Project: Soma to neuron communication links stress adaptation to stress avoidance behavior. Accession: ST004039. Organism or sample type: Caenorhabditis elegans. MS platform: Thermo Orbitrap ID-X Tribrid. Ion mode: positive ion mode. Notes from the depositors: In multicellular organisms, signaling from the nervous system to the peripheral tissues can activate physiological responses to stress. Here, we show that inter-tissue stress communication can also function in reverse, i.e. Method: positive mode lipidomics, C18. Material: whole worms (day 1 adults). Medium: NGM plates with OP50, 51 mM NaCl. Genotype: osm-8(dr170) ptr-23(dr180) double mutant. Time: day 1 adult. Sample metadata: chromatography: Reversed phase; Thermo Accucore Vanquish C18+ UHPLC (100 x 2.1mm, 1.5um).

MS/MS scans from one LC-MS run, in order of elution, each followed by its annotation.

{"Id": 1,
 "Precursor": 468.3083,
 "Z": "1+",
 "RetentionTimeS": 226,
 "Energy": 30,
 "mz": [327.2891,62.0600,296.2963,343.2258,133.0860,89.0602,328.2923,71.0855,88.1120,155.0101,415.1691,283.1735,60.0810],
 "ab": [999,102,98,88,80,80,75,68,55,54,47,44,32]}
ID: Level 3: LPE 17:0 | C22H46NO7P | [M+H]+. Branching and the place of the chain on the backbone are not determined.
Assigned peaks: 62.0600 C2H8NO+; 71.0855 C5H11+; 88.1120 C5H14N+; 89.0602 C4H9O2+; 133.0860 C6H13O3+; 155.0101 C3H8O5P+; 327.2891 C20H39O3+

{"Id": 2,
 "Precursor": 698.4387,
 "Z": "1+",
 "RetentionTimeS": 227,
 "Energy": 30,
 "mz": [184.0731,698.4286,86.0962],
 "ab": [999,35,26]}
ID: Ion formula C35H66NNaO9P+; adduct and structure open. This ion alone may not settle the call.

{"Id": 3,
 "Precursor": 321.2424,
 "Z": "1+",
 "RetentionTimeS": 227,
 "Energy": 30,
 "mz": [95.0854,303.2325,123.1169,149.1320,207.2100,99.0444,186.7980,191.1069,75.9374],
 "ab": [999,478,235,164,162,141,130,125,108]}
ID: Ion formula C20H33O3+; adduct and structure open.
Assigned peaks: 95.0854 C7H11+; 99.0444 C5H7O2+; 123.1169 C9H15+; 149.1320 C11H17+; 191.1069 C12H15O2+; 207.2100 C15H27+
